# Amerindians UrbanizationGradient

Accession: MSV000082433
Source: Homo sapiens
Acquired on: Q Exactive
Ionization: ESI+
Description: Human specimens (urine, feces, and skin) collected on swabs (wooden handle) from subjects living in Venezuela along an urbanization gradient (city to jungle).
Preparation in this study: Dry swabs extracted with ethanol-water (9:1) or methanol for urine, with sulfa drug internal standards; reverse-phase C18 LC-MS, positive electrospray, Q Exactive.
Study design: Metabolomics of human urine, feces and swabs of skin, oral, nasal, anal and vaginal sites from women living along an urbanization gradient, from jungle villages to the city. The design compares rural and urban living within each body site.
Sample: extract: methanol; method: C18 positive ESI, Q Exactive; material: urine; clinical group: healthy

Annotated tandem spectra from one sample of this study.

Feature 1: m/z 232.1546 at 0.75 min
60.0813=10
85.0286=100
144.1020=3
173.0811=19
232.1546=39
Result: acylcarnitine; CAR 4:0; C11H21NO4; [M+H]+. The spectrum gives chain length, not branching or attachment site.
Peaks: 232.1546 C11H22NO4+ (precursor); 173.0811 C8H13O4+; 85.0286 C4H5O2+; 60.0813 C3H10N+

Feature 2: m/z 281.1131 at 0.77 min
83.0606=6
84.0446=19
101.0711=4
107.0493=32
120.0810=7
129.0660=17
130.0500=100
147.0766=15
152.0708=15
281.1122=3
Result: Level 3: related to the [M+H]+ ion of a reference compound, NC(=O)CCC(NC(=O)CCc1ccccc1)C(=O)O, with +O -CH2 (+1.9793 Da). 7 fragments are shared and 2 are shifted. Ion C13H17N2O5+, neutral C13H16N2O5.
Peaks: 281.1122 C13H17N2O5+ (precursor); 152.0708 C8H10NO2+; 147.0766 C5H11N2O3+; 130.0500 C5H8NO3+; 129.0660 C5H9N2O2+; 107.0493 C7H7O+; 101.0711 C4H9N2O+; 84.0446 C4H6NO+; 83.0606 C4H7N2+

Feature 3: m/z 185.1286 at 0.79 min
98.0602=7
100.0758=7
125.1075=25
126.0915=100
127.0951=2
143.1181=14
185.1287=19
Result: The ion is C9H17N2O2+. Likely class: Pyrrolidines.
Peaks: 185.1287 C9H17N2O2+ (precursor); 143.1181 C7H15N2O+; 126.0915 C7H12NO+; 125.1075 C7H13N2+; 100.0758 C5H10NO+; 98.0602 C5H8NO+

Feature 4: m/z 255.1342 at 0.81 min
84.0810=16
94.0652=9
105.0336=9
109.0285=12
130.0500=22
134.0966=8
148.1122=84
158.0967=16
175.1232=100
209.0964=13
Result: Ion C12H19N2O4+, likely [M+H]+ of C12H18N2O4; structure open. Likely class: Carboxylic acids and derivatives.
Peaks: 175.1232 C11H15N2+; 158.0967 C11H12N+; 148.1122 C10H14N+; 134.0966 C9H12N+; 130.0500 C5H8NO3+; 109.0285 C6H5O2+; 105.0336 C7H5O+; 94.0652 C6H8N+; 84.0810 C5H10N+
Ranked candidates for C12H18N2O4 [M+H]+: pyrraline, NC(CCCCn1c(C=O)ccc1CO)C(=O)O: 0.20; CCC=CC=CC(=O)NC(CCC(N)=O)C(=O)O (in silico): 0.03; something else: 0.77

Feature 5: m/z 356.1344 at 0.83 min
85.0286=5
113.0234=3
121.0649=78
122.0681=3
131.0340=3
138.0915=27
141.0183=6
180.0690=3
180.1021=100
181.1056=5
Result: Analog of Acetaminophen glucuronide (CC(O)=Nc1ccc(OC2OC(C(=O)O)C(O)C(O)C2O)cc1); mass difference +28.0313, +C2H4. 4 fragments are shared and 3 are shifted. Formula C16H21NO8, [M+H]+. The link is tentative.
Peaks: 180.1021 C10H14NO2+; 141.0183 C6H5O4+; 138.0915 C8H12NO+; 121.0649 C8H9O+; 113.0234 C5H5O3+; 85.0286 C4H5O2+

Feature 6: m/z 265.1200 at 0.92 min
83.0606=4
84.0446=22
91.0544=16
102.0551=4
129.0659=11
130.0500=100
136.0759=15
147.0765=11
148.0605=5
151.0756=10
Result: C13H16N2O4, seen as [M+H]+. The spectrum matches Phenylacetylglutamine, NC(=O)CCC(NC(=O)Cc1ccccc1)C(=O)O (MSI level 2). Class: Organic acids and derivatives / Carboxylic acids and derivatives.
Peaks: 147.0765 C5H11N2O3+; 136.0759 C8H10NO+; 130.0500 C5H8NO3+; 129.0659 C5H9N2O2+; 102.0551 C4H8NO2+; 91.0544 C7H7+ benzyl/tropylium; 84.0446 C4H6NO+; 83.0606 C4H7N2+

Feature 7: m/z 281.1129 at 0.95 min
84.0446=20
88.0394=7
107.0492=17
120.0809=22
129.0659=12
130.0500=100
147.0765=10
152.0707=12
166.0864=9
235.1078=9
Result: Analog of FA 9:4 amide of glutamine; mass difference +1.9793, +O -CH2. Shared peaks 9, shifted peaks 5. That gives C13H16N2O5 ([M+H]+). The link is tentative.
Peaks: 235.1078 C12H15N2O3+; 152.0707 C8H10NO2+; 147.0765 C5H11N2O3+; 130.0500 C5H8NO3+; 129.0659 C5H9N2O2+; 120.0809 C8H10N+; 107.0492 C7H7O+; 84.0446 C4H6NO+

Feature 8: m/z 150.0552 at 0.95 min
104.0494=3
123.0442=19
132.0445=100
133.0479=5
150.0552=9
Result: Ion C8H8NO2+, likely [M+H]+ of C8H7NO2; structure open.
Peaks: 150.0552 C8H8NO2+ (precursor); 132.0445 C8H6NO+; 123.0442 C7H7O2+
Ranked candidates for C8H7NO2 [M+H]+: 3H-indole-2,3-diol, OC1=Nc2ccccc2C1O: 0.35; 3-amino-3H-2-benzofuran-1-one, NC1OC(=O)c2ccccc21: 0.03; 2-methanimidoylbenzoic acid, N=Cc1ccccc1C(=O)O: 0.03; something else: 0.59

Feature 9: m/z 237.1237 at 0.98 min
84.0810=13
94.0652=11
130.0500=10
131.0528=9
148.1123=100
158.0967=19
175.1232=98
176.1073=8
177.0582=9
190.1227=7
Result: The ion is C12H17N2O3+.
Peaks: 176.1073 C11H14NO+; 175.1232 C11H15N2+; 158.0967 C11H12N+; 148.1123 C10H14N+; 130.0500 C5H8NO3+; 94.0652 C6H8N+; 84.0810 C5H10N+

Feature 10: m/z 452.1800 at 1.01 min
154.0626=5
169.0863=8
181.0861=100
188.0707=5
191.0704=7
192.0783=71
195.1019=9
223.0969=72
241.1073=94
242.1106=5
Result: No confident match or formula.

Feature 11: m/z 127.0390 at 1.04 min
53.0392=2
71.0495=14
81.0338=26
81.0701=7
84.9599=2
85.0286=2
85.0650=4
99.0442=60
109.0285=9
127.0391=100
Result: The ion is C6H7O3+.
Peaks: 127.0391 C6H7O3+ (precursor); 109.0285 C6H5O2+; 99.0442 C5H7O2+; 81.0338 C5H5O+; 71.0495 C4H7O+; 53.0392 C4H5+

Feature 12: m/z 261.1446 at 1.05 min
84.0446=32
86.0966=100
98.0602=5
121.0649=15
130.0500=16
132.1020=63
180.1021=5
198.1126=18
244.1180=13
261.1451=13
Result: Neutral formula C11H20N2O5 ([M+H]+); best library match gamma-Glutamylleucine, SMILES CC(C)CC(NC(=O)CCC(N)C(=O)O)C(=O)O. Stereochemistry is not determined. Compound class: Organic acids and derivatives > Carboxylic acids and derivatives.
Peaks: 261.1451 C11H21N2O5+ (precursor); 244.1180 C11H18NO5+; 198.1126 C10H16NO3+; 132.1020 C6H14NO2+; 130.0500 C5H8NO3+; 86.0966 C5H12N+; 84.0446 C4H6NO+

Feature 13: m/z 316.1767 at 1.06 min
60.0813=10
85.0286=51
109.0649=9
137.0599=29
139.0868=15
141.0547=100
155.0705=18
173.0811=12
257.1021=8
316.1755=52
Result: CAR 8:2;O2, C15H25NO6, [M+H]+; acylcarnitine by its class-specific fragments.
Peaks: 316.1755 C15H26NO6+ (precursor); 257.1021 C12H17O6+; 173.0811 C8H13O4+; 155.0705 C8H11O3+; 141.0547 C7H9O3+; 137.0599 C8H9O2+; 109.0649 C7H9O+; 85.0286 C4H5O2+; 60.0813 C3H10N+

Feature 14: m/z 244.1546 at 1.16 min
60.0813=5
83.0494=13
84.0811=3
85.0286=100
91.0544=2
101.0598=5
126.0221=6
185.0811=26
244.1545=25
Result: The ion is C12H22NO4+. Likely class: Fatty Acyls.
Peaks: 244.1545 C12H22NO4+ (precursor); 185.0811 C9H13O4+; 101.0598 C5H9O2+; 85.0286 C4H5O2+; 83.0494 C5H7O+; 60.0813 C3H10N+

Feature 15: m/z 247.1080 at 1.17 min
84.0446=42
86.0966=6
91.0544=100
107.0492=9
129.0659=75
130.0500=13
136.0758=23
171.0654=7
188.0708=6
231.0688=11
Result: [M+H]+ of C13H14N2O3. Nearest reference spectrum Antineoplaston A10, O=C1CCC(NC(=O)Cc2ccccc2)C(=O)N1; the fit is partial, so an isomer is as likely. (Organic acids and derivatives / Carboxylic acids and derivatives).
Peaks: 136.0758 C8H10NO+; 129.0659 C5H9N2O2+; 91.0544 C7H7+; 84.0446 C4H6NO+

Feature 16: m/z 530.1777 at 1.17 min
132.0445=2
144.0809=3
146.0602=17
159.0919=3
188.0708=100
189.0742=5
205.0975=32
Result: Unassigned.

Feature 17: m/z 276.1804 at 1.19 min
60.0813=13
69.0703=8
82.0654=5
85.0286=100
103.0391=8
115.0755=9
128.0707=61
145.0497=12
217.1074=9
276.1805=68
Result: [M+H]+ of CAR 6:0;O, C13H25NO5 (rule-based lipid annotation).
Peaks: 276.1805 C13H26NO5+ (precursor); 217.1074 C10H17O5+; 145.0497 C6H9O4+; 128.0707 C6H10NO2+; 115.0755 C6H11O2+; 103.0391 C4H7O3+; 85.0286 C4H5O2+; 82.0654 C5H8N+; 69.0703 C5H9+; 60.0813 C3H10N+

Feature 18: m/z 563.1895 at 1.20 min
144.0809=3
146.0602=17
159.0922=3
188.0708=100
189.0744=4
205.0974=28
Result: No confident match or formula.

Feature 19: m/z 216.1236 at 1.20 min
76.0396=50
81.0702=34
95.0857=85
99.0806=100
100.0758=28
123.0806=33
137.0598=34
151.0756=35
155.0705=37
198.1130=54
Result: Ion C10H18NO4+, likely [M+H]+ of C10H17NO4; structure open. Likely class: Carboxylic acids and derivatives.
Peaks: 198.1130 C10H16NO3+; 155.0705 C8H11O3+; 151.0756 C9H11O2+; 137.0598 C8H9O2+; 123.0806 C8H11O+; 100.0758 C5H10NO+; 99.0806 C6H11O+; 95.0857 C7H11+; 81.0702 C6H9+; 76.0396 C2H6NO2+

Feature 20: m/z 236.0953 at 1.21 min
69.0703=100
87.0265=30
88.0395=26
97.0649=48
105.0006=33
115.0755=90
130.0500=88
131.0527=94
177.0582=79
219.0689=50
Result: Ion C9H18NO4S+, likely [M+H]+ of C9H17NO4S; structure open. Likely class: Carboxylic acids and derivatives.
Peaks: 219.0689 C9H15O4S+; 177.0582 C7H13O3S+; 131.0527 C6H11OS+; 130.0500 C5H8NO3+; 115.0755 C6H11O2+; 105.0006 C3H5O2S+; 97.0649 C6H9O+; 88.0395 C3H6NO2+; 87.0265 C4H7S+; 69.0703 C5H9+
Ranked candidates for C9H17NO4S [M+H]+: 6-(2-amino-2-carboxyethyl)sulfanylhexanoic acid, NC(CSCCCCCC(=O)O)C(=O)O: 0.38; something else: 0.62

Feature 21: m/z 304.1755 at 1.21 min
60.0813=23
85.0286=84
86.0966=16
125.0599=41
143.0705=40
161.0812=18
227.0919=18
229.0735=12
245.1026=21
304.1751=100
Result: Fragments are those of a acylcarnitine. Mass fits CAR 7:1;O2, C14H25NO6, as [M+H]+.
Peaks: 304.1751 C14H26NO6+ (precursor); 245.1026 C11H17O6+; 227.0919 C11H15O5+; 161.0812 C7H13O4+; 143.0705 C7H11O3+; 125.0599 C7H9O2+; 86.0966 C5H12N+; 85.0286 C4H5O2+; 60.0813 C3H10N+

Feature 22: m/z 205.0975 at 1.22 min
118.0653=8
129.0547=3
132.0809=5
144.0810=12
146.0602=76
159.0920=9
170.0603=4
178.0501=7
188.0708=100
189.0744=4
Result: Neutral formula C11H12N2O2 ([M+H]+); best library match Tryptophan, SMILES NC(Cc1c[nH]c2ccccc12)C(=O)O. Alternative with the same formula: O=C(O)CNCc1c[nH]c2ccccc12. Belongs to Indoles and derivatives. Possibly an in-source product of 16.
Peaks: 188.0708 C11H10NO2+; 170.0603 C11H8NO+; 159.0920 C10H11N2+; 146.0602 C9H8NO+; 144.0810 C10H10N+; 132.0809 C9H10N+; 118.0653 C8H8N+

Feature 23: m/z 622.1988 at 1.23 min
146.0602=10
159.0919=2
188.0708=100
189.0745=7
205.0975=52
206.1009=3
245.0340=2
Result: Unknown.

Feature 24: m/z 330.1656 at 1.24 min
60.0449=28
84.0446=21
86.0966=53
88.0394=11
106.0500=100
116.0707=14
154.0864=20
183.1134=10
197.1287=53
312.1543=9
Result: The ion is C14H24N3O6+. Likely class: Carboxylic acids and derivatives.
Peaks: 312.1543 C14H22N3O5+; 197.1287 C10H17N2O2+; 183.1134 C9H15N2O2+; 154.0864 C8H12NO2+; 116.0707 C5H10NO2+; 106.0500 C3H8NO3+; 88.0394 C3H6NO2+; 86.0966 C5H12N+; 84.0446 C4H6NO+; 60.0449 C2H6NO+
Ranked candidates: Glu-Leu-Ser, CC(C)CC(NC(=O)C(N)CCC(=O)O)C(=O)NC(CO)C(=O)O as [M+H-H2O]+: 0.12; CC(C)CC(NC(=O)C1CCC(=O)N1)C(=O)NC(CO)C(=O)O as [M+H]+ (in silico): 0.07; Glu-Ile-Ser, CCC(C)C(NC(=O)C(N)CCC(=O)O)C(=O)NC(CO)C(=O)O as [M+H-H2O]+: 0.04; something else: 0.77

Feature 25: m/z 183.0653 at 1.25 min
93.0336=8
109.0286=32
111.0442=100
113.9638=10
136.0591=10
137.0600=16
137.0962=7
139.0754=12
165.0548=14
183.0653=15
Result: The ion is C9H11O4+. Possibly formed in the source.
Peaks: 183.0653 C9H11O4+ (precursor); 165.0548 C9H9O3+; 139.0754 C8H11O2+; 137.0600 C8H9O2+; 111.0442 C6H7O2+; 109.0286 C6H5O2+; 93.0336 C6H5O+

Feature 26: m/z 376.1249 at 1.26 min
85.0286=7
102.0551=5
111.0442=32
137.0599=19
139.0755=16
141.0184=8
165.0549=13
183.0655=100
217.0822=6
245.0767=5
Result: Ion C15H22NO10+, likely [M+NH4]+ of C15H18O10; structure open.
Peaks: 183.0655 C9H11O4+; 165.0549 C9H9O3+; 141.0184 C6H5O4+; 139.0755 C8H11O2+; 137.0599 C8H9O2+; 111.0442 C6H7O2+; 85.0286 C4H5O2+

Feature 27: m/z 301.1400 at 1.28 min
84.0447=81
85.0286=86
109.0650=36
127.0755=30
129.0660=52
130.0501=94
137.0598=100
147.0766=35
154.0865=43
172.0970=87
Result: Ion C13H21N2O6+, likely [M+H]+ of C13H20N2O6; structure open. Likely class: Carboxylic acids and derivatives.
Peaks: 172.0970 C8H14NO3+; 154.0865 C8H12NO2+; 147.0766 C5H11N2O3+; 137.0598 C8H9O2+; 130.0501 C5H8NO3+; 129.0660 C5H9N2O2+; 127.0755 C7H11O2+; 109.0650 C7H9O+; 85.0286 C4H5O2+; 84.0447 C4H6NO+

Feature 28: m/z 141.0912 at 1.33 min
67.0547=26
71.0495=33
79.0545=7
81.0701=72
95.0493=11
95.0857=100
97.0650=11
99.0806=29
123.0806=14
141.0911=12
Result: The ion is C8H13O2+.
Peaks: 141.0911 C8H13O2+ (precursor); 123.0806 C8H11O+; 99.0806 C6H11O+; 97.0650 C6H9O+; 95.0857 C7H11+; 95.0493 C6H7O+; 81.0701 C6H9+; 79.0545 C6H7+; 71.0495 C4H7O+; 67.0547 C5H7+

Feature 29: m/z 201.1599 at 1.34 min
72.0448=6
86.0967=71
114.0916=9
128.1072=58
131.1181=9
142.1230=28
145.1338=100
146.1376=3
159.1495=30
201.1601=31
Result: Level 2: C10H20N2O2 | [M+H]+ | CCC(=O)NCCCCCNC(C)=O.
Peaks: 201.1601 C10H21N2O2+ (precursor); 159.1495 C8H19N2O+; 145.1338 C7H17N2O+; 142.1230 C8H16NO+; 131.1181 C6H15N2O+; 128.1072 C7H14NO+; 114.0916 C6H12NO+; 86.0967 C5H12N+; 72.0448 C3H6NO+

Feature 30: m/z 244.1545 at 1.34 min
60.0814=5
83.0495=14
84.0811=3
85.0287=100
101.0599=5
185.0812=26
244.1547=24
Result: The ion is C12H22NO4+. Likely class: Fatty Acyls.
Peaks: 244.1547 C12H22NO4+ (precursor); 185.0812 C9H13O4+; 101.0599 C5H9O2+; 85.0287 C4H5O2+; 83.0495 C5H7O+; 60.0814 C3H10N+

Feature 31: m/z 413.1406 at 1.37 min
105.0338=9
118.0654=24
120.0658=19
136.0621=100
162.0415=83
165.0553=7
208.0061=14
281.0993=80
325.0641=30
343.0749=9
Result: Level 3: C15H20N6O8 | [M+H]+ | N6-Threonylcarbamoyladenosine or isomer | CC(O)C(NC(=O)Nc1ncnc2c1ncn2C1OC(CO)C(O)C1O)C(=O)O. Belongs to Nucleosides, nucleotides, and analogues > Purine nucleosides.
Peaks: 281.0993 C10H13N6O4+; 162.0415 C6H4N5O+; 136.0621 C5H6N5+; 120.0658 C4H10NO3+

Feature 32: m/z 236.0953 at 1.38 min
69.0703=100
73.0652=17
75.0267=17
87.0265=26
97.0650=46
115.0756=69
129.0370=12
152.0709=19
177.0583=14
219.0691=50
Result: Ion C9H18NO4S+, likely [M+H]+ of C9H17NO4S; structure open. Likely class: Carboxylic acids and derivatives.
Peaks: 219.0691 C9H15O4S+; 177.0583 C7H13O3S+; 152.0709 C8H10NO2+; 129.0370 C6H9OS+; 115.0756 C6H11O2+; 97.0650 C6H9O+; 87.0265 C4H7S+; 75.0267 C3H7S+; 73.0652 C4H9O+; 69.0703 C5H9+
Ranked candidates for C9H17NO4S [M+H]+: 6-(2-amino-2-carboxyethyl)sulfanylhexanoic acid, NC(CSCCCCCC(=O)O)C(=O)O: 0.38; something else: 0.62

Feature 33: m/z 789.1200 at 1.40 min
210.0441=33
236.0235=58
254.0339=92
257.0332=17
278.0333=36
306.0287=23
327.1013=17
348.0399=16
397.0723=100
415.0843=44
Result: Unknown.

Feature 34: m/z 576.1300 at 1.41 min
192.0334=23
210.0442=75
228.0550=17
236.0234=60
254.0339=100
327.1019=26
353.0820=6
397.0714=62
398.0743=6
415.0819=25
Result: No annotation.

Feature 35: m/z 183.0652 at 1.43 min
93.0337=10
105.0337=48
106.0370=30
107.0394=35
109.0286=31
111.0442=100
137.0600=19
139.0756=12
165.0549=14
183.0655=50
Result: The ion is C9H11O4+. Possibly formed in the source.
Peaks: 183.0655 C9H11O4+ (precursor); 165.0549 C9H9O3+; 139.0756 C8H11O2+; 137.0600 C8H9O2+; 111.0442 C6H7O2+; 109.0286 C6H5O2+; 105.0337 C7H5O+; 93.0337 C6H5O+

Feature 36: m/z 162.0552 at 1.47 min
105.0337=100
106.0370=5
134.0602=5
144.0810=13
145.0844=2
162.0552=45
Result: The ion is C9H8NO2+.
Peaks: 162.0552 C9H8NO2+ (precursor); 134.0602 C8H8NO+; 105.0337 C7H5O+

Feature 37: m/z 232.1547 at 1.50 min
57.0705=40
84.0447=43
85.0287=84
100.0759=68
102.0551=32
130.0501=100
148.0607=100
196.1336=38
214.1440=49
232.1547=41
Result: The ion is C11H22NO4+. Likely class: Carboxylic acids and derivatives.
Peaks: 232.1547 C11H22NO4+ (precursor); 214.1440 C11H20NO3+; 196.1336 C11H18NO2+; 148.0607 C5H10NO4+; 130.0501 C5H8NO3+; 102.0551 C4H8NO2+; 100.0759 C5H10NO+; 85.0287 C4H5O2+; 84.0447 C4H6NO+; 57.0705 C4H9+

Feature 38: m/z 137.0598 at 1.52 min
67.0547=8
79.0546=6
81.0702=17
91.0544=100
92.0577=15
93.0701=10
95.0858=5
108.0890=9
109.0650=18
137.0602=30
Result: The ion is C8H9O2+.
Peaks: 137.0602 C8H9O2+ (precursor); 109.0650 C7H9O+; 93.0701 C7H9+; 91.0544 C7H7+; 81.0702 C6H9+; 79.0546 C6H7+; 67.0547 C5H7+
